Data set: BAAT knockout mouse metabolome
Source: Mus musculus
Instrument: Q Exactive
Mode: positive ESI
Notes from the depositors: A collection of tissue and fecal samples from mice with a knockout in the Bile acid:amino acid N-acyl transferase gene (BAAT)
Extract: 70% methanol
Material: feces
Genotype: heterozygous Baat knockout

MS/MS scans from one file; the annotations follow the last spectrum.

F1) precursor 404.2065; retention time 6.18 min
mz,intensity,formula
387.1792,3,
267.1223,5,C14H19O5+ (loss of C8H11NO)
147.0652,5,C6H11O4+
129.0545,5,C6H9O3+
121.0648,39,C8H9O+
119.0493,2,
111.0438,4,C6H7O2+
105.0699,100,C8H9+
95.0490,2,
93.0699,21,C7H9+
91.0638,2,
85.0283,5,C4H5O2+
83.0491,6,C5H7O+
81.0335,3,
69.0336,16,C4H5O+
61.0286,2,
57.0337,3,
55.0544,2,
F2) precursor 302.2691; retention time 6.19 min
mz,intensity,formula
302.2692,100,C17H36NO3+ precursor
256.2633,9,C16H34NO+ (loss of CH2O2)
230.2484,7,C14H32NO+ (loss of C3H4O2)
212.2372,32,C14H30N+ (loss of C3H6O3)
145.8831,4,
102.0917,5,C5H12NO+
88.0757,11,C4H10NO+
84.8808,3,
73.0284,17,C3H5O2+
70.0652,8,C4H8N+
58.0653,5,C3H8N+
57.0701,8,C4H9+
F3) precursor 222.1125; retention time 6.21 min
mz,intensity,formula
222.1123,100,C12H16NO3+ precursor
178.1226,33,C11H16NO+ (loss of CO2)
163.0386,13,C9H7O3+ (loss of C3H9N)
135.0441,38,C8H7O2+ (loss of C4H9NO)
125.9010,3,
119.0492,53,C8H7O+ (loss of C4H9NO2)
118.0415,15,C8H6O+•
107.0492,7,C7H7O+ (loss of C5H9NO2)
91.0626,8,
63.0770,3,
60.0809,6,C3H10N+ (loss of C9H6O3)
59.0731,8,
58.0653,58,C3H8N+ (loss of C9H8O3)

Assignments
F1 (404.2065): Likely formula C22H26O6 ([M+NH4]+, ion C22H30NO6+).
Possible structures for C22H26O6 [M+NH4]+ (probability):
Cc1ccc(C2OC3COC(c4ccc(C)cc4)OC3C(C(O)CO)O2)cc1, p=47%
Cc1ccc(C2OCC(C(O)C(O)C3COC(c4ccc(C)cc4)O3)O2)cc1, p=9%
Cc1ccccc1C1OC2COC(c3ccccc3C)OC2C(C(O)CO)O1, p=4%
Cc1ccc(C2OCC(C3OC(c4ccc(C)cc4)OC3C(O)CO)O2)cc1, p=3%
none of these, p=37%
F2 (302.2691): Composition C17H36NO3+; not identified further.
F3 (222.1125): Composition C12H16NO3+; not identified further.
